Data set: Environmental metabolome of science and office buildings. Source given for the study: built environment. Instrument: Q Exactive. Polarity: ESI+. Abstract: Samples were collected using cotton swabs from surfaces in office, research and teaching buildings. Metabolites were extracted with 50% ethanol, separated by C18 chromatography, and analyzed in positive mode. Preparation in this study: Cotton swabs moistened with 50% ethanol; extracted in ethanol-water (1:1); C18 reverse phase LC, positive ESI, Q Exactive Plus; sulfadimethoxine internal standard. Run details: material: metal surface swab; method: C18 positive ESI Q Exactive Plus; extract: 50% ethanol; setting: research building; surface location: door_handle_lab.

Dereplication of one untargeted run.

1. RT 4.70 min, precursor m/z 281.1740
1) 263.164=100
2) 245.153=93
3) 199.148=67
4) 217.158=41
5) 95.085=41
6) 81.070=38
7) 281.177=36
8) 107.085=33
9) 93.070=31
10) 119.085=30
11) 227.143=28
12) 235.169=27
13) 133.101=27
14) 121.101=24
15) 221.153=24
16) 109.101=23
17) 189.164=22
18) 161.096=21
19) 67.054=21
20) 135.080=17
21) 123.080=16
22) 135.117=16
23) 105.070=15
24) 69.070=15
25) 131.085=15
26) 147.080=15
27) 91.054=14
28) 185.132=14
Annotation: Composition C16H25O4+; not identified further.
Peak assignments: 281.177 = precursor | 263.164 = C16H23O3+ | 245.153 = C16H21O2+ | 235.169 = C15H23O2+ | 227.143 = C16H19O+ | 221.153 = C14H21O2+ | 217.158 = C15H21O+ | 199.148 = C15H19+ | 189.164 = C14H21+ | 185.132 = C14H17+ | 161.096 = C11H13O+ | 147.080 = C10H11O+ | 135.117 = C10H15+ | 135.080 = C9H11O+ | 133.101 = C10H13+ | 131.085 = C10H11+ | 123.080 = C8H11O+ | 121.101 = C9H13+ | 119.085 = C9H11+ | 109.101 = C8H13+ | 107.085 = C8H11+ | 105.070 = C8H9+ | 95.085 = C7H11+ | 93.070 = C7H9+ | 91.054 = C7H7+ | 81.070 = C6H9+ | 69.070 = C5H9+ | 67.054 = C5H7+

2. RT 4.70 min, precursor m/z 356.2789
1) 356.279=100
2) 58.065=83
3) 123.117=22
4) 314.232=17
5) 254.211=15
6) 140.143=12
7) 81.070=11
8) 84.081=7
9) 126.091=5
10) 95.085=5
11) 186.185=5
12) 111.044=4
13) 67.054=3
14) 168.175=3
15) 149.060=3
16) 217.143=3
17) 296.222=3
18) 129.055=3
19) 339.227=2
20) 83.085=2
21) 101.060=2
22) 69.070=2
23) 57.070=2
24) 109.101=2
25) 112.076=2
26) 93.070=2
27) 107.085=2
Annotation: Composition C20H38NO4+; not identified further.
Peak assignments: 356.279 = precursor | 314.232 = C17H32NO4+ | 254.211 = C15H28NO2+ | 186.185 = C11H24NO+ | 140.143 = C9H18N+ | 126.091 = C7H12NO+ | 123.117 = C9H15+ | 111.044 = C6H7O2+ | 95.085 = C7H11+ | 84.081 = C5H10N+ | 81.070 = C6H9+ | 58.065 = C3H8N+

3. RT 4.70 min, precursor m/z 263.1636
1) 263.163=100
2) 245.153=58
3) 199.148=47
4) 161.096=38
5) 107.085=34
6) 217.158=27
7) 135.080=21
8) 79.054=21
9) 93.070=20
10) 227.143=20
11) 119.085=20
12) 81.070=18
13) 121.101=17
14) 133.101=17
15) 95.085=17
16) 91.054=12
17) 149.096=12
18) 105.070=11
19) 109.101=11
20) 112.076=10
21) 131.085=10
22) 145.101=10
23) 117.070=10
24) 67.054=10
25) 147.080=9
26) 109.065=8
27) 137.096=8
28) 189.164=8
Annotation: Composition C16H23O3+; not identified further.
Peak assignments: 263.163 = precursor | 245.153 = C16H21O2+ | 227.143 = C16H19O+ | 217.158 = C15H21O+ | 199.148 = C15H19+ | 189.164 = C14H21+ | 161.096 = C11H13O+ | 149.096 = C10H13O+ | 147.080 = C10H11O+ | 145.101 = C11H13+ | 137.096 = C9H13O+ | 135.080 = C9H11O+ | 133.101 = C10H13+ | 131.085 = C10H11+ | 121.101 = C9H13+ | 119.085 = C9H11+ | 117.070 = C9H9+ | 109.101 = C8H13+ | 109.065 = C7H9O+ | 107.085 = C8H11+ | 105.070 = C8H9+ | 95.085 = C7H11+ | 93.070 = C7H9+ | 91.054 = C7H7+ | 81.070 = C6H9+ | 79.054 = C6H7+ | 67.054 = C5H7+

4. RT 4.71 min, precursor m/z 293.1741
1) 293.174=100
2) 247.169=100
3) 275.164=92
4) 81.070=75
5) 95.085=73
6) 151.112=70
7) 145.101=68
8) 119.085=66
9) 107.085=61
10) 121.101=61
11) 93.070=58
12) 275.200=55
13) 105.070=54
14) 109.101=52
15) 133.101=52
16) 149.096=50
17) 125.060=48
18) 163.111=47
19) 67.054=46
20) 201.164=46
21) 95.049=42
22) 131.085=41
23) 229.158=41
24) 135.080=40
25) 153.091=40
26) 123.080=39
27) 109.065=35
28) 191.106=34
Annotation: Composition C17H25O4+; not identified further.
Peak assignments: 293.174 = precursor | 275.164 = C17H23O3+ | 247.169 = C16H23O2+ | 229.158 = C16H21O+ | 201.164 = C15H21+ | 191.106 = C12H15O2+ | 163.111 = C11H15O+ | 153.091 = C9H13O2+ | 151.112 = C10H15O+ | 149.096 = C10H13O+ | 145.101 = C11H13+ | 135.080 = C9H11O+ | 133.101 = C10H13+ | 131.085 = C10H11+ | 125.060 = C7H9O2+ | 123.080 = C8H11O+ | 121.101 = C9H13+ | 119.085 = C9H11+ | 109.101 = C8H13+ | 109.065 = C7H9O+ | 107.085 = C8H11+ | 105.070 = C8H9+ | 95.085 = C7H11+ | 95.049 = C6H7O+ | 93.070 = C7H9+ | 81.070 = C6H9+ | 67.054 = C5H7+

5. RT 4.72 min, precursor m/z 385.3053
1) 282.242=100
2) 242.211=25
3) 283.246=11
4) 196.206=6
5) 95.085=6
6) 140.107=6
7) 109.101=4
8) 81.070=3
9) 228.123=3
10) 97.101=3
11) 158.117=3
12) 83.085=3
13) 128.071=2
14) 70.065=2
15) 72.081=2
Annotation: Ion C21H41N2O4+, likely [M+H]+ of C21H40N2O4; structure open. Class: Carboxylic acids and derivatives.
Peak assignments: 282.242 = C17H32NO2+ | 242.211 = C14H28NO2+ | 196.206 = C13H26N+ | 140.107 = C8H14NO+ | 95.085 = C7H11+

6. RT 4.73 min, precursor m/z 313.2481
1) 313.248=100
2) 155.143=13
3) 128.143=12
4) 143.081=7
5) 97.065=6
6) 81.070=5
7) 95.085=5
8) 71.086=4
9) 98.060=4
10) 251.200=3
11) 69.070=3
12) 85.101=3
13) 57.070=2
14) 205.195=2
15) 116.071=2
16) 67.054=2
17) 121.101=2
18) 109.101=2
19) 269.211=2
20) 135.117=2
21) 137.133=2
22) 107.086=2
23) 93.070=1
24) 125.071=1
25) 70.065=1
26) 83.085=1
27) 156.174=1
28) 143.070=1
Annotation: Best formula C17H32N2O3 as [M+H]+; not identified further.
Peak assignments: 313.248 = precursor | 269.211 = C16H29O3+ | 251.200 = C16H27O2+ | 205.195 = C15H25+ | 156.174 = C10H22N+ | 155.143 = C10H19O+ | 143.081 = C6H11N2O2+ | 143.070 = C7H11O3+ | 137.133 = C10H17+ | 135.117 = C10H15+ | 128.143 = C8H18N+ | 125.071 = C6H9N2O+ | 121.101 = C9H13+ | 116.071 = C5H10NO2+ | 109.101 = C8H13+ | 107.086 = C8H11+ | 98.060 = C5H8NO+ | 97.065 = C6H9O+ | 95.085 = C7H11+ | 93.070 = C7H9+ | 85.101 = C6H13+ | 83.085 = C6H11+ | 81.070 = C6H9+ | 71.086 = C5H11+ | 70.065 = C4H8N+ | 69.070 = C5H9+ | 67.054 = C5H7+ | 57.070 = C4H9+

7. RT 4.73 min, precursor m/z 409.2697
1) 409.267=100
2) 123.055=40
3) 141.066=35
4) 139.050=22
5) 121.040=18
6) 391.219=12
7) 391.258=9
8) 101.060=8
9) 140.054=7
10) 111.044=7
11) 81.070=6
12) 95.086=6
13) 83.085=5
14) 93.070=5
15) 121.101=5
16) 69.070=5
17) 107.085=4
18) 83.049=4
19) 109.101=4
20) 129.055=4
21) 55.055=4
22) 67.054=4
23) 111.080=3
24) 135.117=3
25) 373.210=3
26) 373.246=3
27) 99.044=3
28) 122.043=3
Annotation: C22H37N2O5+ fits the precursor and fragments; [M+H]+ of C22H36N2O5. Structure not assigned.
Peak assignments: 409.267 = precursor | 391.258 = C22H35N2O4+ | 141.066 = C6H9N2O2+ | 139.050 = C6H7N2O2+ | 135.117 = C10H15+ | 129.055 = C6H9O3+ | 123.055 = C6H7N2O+ | 121.101 = C9H13+ | 121.040 = C6H5N2O+ | 111.080 = C7H11O+ | 111.044 = C6H7O2+ | 109.101 = C8H13+ | 107.085 = C8H11+ | 101.060 = C5H9O2+ | 99.044 = C5H7O2+ | 95.086 = C7H11+ | 93.070 = C7H9+ | 83.085 = C6H11+ | 83.049 = C5H7O+ | 81.070 = C6H9+ | 69.070 = C5H9+ | 67.054 = C5H7+ | 55.055 = C4H7+

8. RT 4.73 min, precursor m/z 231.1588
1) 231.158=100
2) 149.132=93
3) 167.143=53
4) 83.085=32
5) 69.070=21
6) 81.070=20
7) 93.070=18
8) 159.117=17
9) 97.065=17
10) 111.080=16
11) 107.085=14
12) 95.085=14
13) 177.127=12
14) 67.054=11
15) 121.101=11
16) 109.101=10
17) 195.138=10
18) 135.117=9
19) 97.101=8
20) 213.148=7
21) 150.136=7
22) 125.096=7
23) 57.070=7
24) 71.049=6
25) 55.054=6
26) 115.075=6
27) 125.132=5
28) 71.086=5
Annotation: Ion C12H23O4+, likely [M+H]+ of C12H22O4; structure open.
Peak assignments: 231.158 = precursor | 213.148 = C12H21O3+ | 195.138 = C12H19O2+ | 177.127 = C12H17O+ | 167.143 = C11H19O+ | 159.117 = C12H15+ | 149.132 = C11H17+ | 135.117 = C10H15+ | 125.132 = C9H17+ | 125.096 = C8H13O+ | 121.101 = C9H13+ | 115.075 = C6H11O2+ | 111.080 = C7H11O+ | 109.101 = C8H13+ | 107.085 = C8H11+ | 97.101 = C7H13+ | 97.065 = C6H9O+ | 95.085 = C7H11+ | 93.070 = C7H9+ | 83.085 = C6H11+ | 81.070 = C6H9+ | 71.086 = C5H11+ | 71.049 = C4H7O+ | 69.070 = C5H9+ | 67.054 = C5H7+ | 57.070 = C4H9+ | 55.054 = C4H7+
Ranked candidates for C12H22O4 [M+H]+: Dodecanedioic acid, O=C(O)CCCCCCCCCCC(=O)O 40% | none of these 60%

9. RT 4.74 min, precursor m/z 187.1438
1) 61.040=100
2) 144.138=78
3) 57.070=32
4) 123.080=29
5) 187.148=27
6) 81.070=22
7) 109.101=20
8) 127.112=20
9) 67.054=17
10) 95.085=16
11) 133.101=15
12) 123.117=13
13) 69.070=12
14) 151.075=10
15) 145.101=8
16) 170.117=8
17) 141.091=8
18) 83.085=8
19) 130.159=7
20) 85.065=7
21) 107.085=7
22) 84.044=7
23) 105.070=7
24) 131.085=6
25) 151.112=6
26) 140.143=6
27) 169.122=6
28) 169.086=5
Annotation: Ion C9H19N2O2+, likely [M+H]+ of C9H18N2O2; structure open.
Peak assignments: 170.117 = C9H16NO2+ | 144.138 = C8H18NO+ | 141.091 = C8H13O2+ | 127.112 = C8H15O+ | 123.080 = C8H11O+ | 109.101 = C8H13+ | 107.085 = C8H11+ | 105.070 = C8H9+ | 95.085 = C7H11+ | 85.065 = C5H9O+ | 84.044 = C4H6NO+ | 83.085 = C6H11+ | 81.070 = C6H9+ | 69.070 = C5H9+ | 67.054 = C5H7+ | 57.070 = C4H9+
Ranked candidates for C9H18N2O2 [M+H]+: N-carbamoyloctanamide, CCCCCCCC(=O)NC(N)=O 47% | Capuride, CCC(C)C(CC)C(=O)NC(N)=O 4% | none of these 49%

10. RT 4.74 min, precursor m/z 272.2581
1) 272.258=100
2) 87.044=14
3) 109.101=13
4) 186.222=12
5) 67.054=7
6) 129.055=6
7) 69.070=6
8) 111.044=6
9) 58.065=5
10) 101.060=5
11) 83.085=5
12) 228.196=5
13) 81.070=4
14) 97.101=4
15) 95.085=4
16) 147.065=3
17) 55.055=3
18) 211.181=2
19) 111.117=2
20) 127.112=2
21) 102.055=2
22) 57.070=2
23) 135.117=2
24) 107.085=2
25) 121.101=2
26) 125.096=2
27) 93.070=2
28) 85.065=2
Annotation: Composition C16H34NO2+; not identified further.
Peak assignments: 272.258 = precursor | 228.196 = C13H26NO2+ | 186.222 = C12H28N+ | 135.117 = C10H15+ | 127.112 = C8H15O+ | 125.096 = C8H13O+ | 121.101 = C9H13+ | 111.117 = C8H15+ | 109.101 = C8H13+ | 107.085 = C8H11+ | 102.055 = C4H8NO2+ | 101.060 = C5H9O2+ | 97.101 = C7H13+ | 95.085 = C7H11+ | 93.070 = C7H9+ | 87.044 = C4H7O2+ | 85.065 = C5H9O+ | 83.085 = C6H11+ | 81.070 = C6H9+ | 69.070 = C5H9+ | 67.054 = C5H7+ | 58.065 = C3H8N+ | 57.070 = C4H9+ | 55.055 = C4H7+

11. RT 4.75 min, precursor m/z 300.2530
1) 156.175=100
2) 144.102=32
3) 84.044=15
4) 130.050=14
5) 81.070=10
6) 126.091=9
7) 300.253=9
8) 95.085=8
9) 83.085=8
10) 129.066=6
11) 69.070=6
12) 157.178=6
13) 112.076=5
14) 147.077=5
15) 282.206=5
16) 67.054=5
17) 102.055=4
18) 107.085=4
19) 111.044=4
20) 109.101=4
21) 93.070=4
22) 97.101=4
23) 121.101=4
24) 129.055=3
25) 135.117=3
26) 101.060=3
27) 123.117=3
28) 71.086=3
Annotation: Composition C17H34NO3+; not identified further.
Peak assignments: 300.253 = precursor | 156.175 = C10H22N+ | 144.102 = C7H14NO2+ | 130.050 = C5H8NO3+ | 126.091 = C7H12NO+ | 112.076 = C6H10NO+ | 102.055 = C4H8NO2+ | 95.085 = C7H11+ | 84.044 = C4H6NO+ | 83.085 = C6H11+ | 81.070 = C6H9+ | 69.070 = C5H9+ | 67.054 = C5H7+

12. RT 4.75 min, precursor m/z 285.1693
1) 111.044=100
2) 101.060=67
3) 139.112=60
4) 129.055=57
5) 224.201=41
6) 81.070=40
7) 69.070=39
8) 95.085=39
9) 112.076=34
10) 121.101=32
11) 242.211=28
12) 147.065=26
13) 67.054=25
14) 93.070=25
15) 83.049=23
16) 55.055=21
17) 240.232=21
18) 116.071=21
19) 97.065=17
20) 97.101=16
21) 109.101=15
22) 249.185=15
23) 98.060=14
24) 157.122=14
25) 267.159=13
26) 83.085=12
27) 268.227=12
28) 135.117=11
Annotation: Composition C15H25O5+; not identified further.
Peak assignments: 267.159 = C15H23O4+ | 157.122 = C9H17O2+ | 147.065 = C6H11O4+ | 139.112 = C9H15O+ | 135.117 = C10H15+ | 129.055 = C6H9O3+ | 121.101 = C9H13+ | 111.044 = C6H7O2+ | 109.101 = C8H13+ | 101.060 = C5H9O2+ | 97.101 = C7H13+ | 97.065 = C6H9O+ | 95.085 = C7H11+ | 93.070 = C7H9+ | 83.085 = C6H11+ | 83.049 = C5H7O+ | 81.070 = C6H9+ | 69.070 = C5H9+ | 67.054 = C5H7+ | 55.055 = C4H7+

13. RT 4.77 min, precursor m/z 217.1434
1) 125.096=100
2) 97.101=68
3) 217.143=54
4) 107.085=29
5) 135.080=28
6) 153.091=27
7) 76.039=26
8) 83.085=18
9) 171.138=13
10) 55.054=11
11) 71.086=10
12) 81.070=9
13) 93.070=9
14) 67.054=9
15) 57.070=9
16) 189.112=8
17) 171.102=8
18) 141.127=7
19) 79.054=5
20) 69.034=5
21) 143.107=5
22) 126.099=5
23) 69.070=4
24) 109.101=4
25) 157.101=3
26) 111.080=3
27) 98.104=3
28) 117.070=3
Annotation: Composition C11H21O4+; not identified further.
Peak assignments: 217.143 = precursor | 189.112 = C9H17O4+ | 171.138 = C10H19O2+ | 171.102 = C9H15O3+ | 153.091 = C9H13O2+ | 143.107 = C8H15O2+ | 141.127 = C9H17O+ | 135.080 = C9H11O+ | 125.096 = C8H13O+ | 107.085 = C8H11+ | 97.101 = C7H13+ | 93.070 = C7H9+ | 83.085 = C6H11+ | 81.070 = C6H9+ | 79.054 = C6H7+ | 71.086 = C5H11+ | 69.034 = C4H5O+ | 67.054 = C5H7+ | 57.070 = C4H9+ | 55.054 = C4H7+

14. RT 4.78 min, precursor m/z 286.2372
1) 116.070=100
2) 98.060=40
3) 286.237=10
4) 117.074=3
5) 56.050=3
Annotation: Composition C16H32NO3+; not identified further.
Peak assignments: 286.237 = precursor | 116.070 = C5H10NO2+ | 98.060 = C5H8NO+

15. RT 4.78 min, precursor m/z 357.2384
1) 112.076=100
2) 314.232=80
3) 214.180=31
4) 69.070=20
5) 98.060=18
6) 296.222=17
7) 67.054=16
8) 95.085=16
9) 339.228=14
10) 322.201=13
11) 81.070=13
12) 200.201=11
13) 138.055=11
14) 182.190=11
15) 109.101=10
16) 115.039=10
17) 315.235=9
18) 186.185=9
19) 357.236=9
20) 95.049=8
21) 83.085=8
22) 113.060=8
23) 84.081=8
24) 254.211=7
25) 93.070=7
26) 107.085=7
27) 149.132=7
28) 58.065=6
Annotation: Ion C18H33N2O5+, likely [M+H]+ of C18H32N2O5; structure open.
Peak assignments: 357.236 = precursor | 339.228 = C18H31N2O4+ | 322.201 = C18H28NO4+ | 314.232 = C17H32NO4+ | 296.222 = C17H30NO3+ | 254.211 = C15H28NO2+ | 214.180 = C12H24NO2+ | 200.201 = C12H26NO+ | 186.185 = C11H24NO+ | 182.190 = C12H24N+ | 149.132 = C11H17+ | 138.055 = C7H8NO2+ | 115.039 = C5H7O3+ | 113.060 = C6H9O2+ | 112.076 = C6H10NO+ | 109.101 = C8H13+ | 107.085 = C8H11+ | 98.060 = C5H8NO+ | 95.085 = C7H11+ | 95.049 = C6H7O+ | 93.070 = C7H9+ | 84.081 = C5H10N+ | 83.085 = C6H11+ | 81.070 = C6H9+ | 69.070 = C5H9+ | 67.054 = C5H7+ | 58.065 = C3H8N+

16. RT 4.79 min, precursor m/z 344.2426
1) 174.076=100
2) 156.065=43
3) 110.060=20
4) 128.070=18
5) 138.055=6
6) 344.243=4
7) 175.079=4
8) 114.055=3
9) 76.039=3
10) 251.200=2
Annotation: Ion C18H34NO5+, likely [M+H]+ of C18H33NO5; structure open.
Peak assignments: 344.243 = precursor | 174.076 = C7H12NO4+ | 156.065 = C7H10NO3+ | 138.055 = C7H8NO2+ | 128.070 = C6H10NO2+ | 110.060 = C6H8NO+

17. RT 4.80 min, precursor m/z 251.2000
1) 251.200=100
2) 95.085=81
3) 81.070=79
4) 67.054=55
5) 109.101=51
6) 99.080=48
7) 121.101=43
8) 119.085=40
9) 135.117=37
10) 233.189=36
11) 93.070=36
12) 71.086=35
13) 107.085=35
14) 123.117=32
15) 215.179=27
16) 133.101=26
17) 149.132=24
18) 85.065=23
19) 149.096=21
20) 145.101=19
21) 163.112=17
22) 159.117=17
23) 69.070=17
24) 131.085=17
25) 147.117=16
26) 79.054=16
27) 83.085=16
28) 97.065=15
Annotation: Composition C16H27O2+; not identified further.
Peak assignments: 251.200 = precursor | 233.189 = C16H25O+ | 215.179 = C16H23+ | 163.112 = C11H15O+ | 149.132 = C11H17+ | 149.096 = C10H13O+ | 147.117 = C11H15+ | 135.117 = C10H15+ | 133.101 = C10H13+ | 131.085 = C10H11+ | 123.117 = C9H15+ | 121.101 = C9H13+ | 119.085 = C9H11+ | 109.101 = C8H13+ | 107.085 = C8H11+ | 99.080 = C6H11O+ | 97.065 = C6H9O+ | 95.085 = C7H11+ | 93.070 = C7H9+ | 85.065 = C5H9O+ | 83.085 = C6H11+ | 81.070 = C6H9+ | 79.054 = C6H7+ | 71.086 = C5H11+ | 69.070 = C5H9+ | 67.054 = C5H7+

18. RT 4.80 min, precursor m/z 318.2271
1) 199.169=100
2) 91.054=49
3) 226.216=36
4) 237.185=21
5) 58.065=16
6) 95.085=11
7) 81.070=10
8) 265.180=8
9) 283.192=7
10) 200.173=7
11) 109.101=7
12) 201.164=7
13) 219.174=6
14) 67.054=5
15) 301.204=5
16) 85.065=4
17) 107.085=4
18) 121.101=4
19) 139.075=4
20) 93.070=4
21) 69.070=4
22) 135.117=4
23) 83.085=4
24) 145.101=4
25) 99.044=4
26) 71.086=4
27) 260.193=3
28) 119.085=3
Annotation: Best ion formula, uncertain: C16H32NO5+.
Peak assignments: 265.180 = C16H25O3+ | 237.185 = C15H25O2+ | 226.216 = C14H28NO+ | 219.174 = C15H23O+ | 201.164 = C15H21+ | 199.169 = C12H23O2+ | 139.075 = C8H11O2+ | 121.101 = C9H13+ | 109.101 = C8H13+ | 107.085 = C8H11+ | 95.085 = C7H11+ | 93.070 = C7H9+ | 91.054 = C7H7+ | 85.065 = C5H9O+ | 81.070 = C6H9+ | 69.070 = C5H9+ | 67.054 = C5H7+ | 58.065 = C3H8N+

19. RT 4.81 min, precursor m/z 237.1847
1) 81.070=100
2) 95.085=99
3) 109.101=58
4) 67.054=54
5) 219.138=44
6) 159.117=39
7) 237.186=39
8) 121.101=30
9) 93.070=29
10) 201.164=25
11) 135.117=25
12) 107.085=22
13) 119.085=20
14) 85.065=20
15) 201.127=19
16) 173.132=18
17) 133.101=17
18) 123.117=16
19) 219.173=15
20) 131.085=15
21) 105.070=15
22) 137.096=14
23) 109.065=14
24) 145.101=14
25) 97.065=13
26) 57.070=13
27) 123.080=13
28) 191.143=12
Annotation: Composition C15H25O2+; not identified further.
Peak assignments: 237.186 = precursor | 201.164 = C15H21+ | 191.143 = C13H19O+ | 173.132 = C13H17+ | 159.117 = C12H15+ | 137.096 = C9H13O+ | 135.117 = C10H15+ | 133.101 = C10H13+ | 123.117 = C9H15+ | 123.080 = C8H11O+ | 121.101 = C9H13+ | 119.085 = C9H11+ | 109.101 = C8H13+ | 109.065 = C7H9O+ | 107.085 = C8H11+ | 105.070 = C8H9+ | 97.065 = C6H9O+ | 95.085 = C7H11+ | 93.070 = C7H9+ | 85.065 = C5H9O+ | 81.070 = C6H9+ | 67.054 = C5H7+ | 57.070 = C4H9+

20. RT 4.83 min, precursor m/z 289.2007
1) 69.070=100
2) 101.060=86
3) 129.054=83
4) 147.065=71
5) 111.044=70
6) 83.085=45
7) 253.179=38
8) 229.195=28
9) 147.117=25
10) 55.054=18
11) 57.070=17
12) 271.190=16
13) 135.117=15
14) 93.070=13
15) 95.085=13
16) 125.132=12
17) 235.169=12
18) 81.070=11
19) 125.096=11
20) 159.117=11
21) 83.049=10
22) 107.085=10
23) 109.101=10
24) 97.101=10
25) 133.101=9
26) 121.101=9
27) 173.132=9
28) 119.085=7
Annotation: Ion C15H29O5+, likely [M+H]+ of C15H28O5; structure open.
Peak assignments: 271.190 = C15H27O4+ | 253.179 = C15H25O3+ | 235.169 = C15H23O2+ | 173.132 = C13H17+ | 159.117 = C12H15+ | 147.117 = C11H15+ | 147.065 = C6H11O4+ | 135.117 = C10H15+ | 133.101 = C10H13+ | 129.054 = C6H9O3+ | 125.132 = C9H17+ | 125.096 = C8H13O+ | 121.101 = C9H13+ | 119.085 = C9H11+ | 111.044 = C6H7O2+ | 109.101 = C8H13+ | 107.085 = C8H11+ | 101.060 = C5H9O2+ | 97.101 = C7H13+ | 95.085 = C7H11+ | 93.070 = C7H9+ | 83.085 = C6H11+ | 83.049 = C5H7O+ | 81.070 = C6H9+ | 69.070 = C5H9+ | 57.070 = C4H9+ | 55.054 = C4H7+
Ranked candidates for C15H28O5 [M+H]+: 6-(9-hydroxynonoxy)-6-oxohexanoic acid, O=C(O)CCCCC(=O)OCCCCCCCCCO 25% | none of these 75%
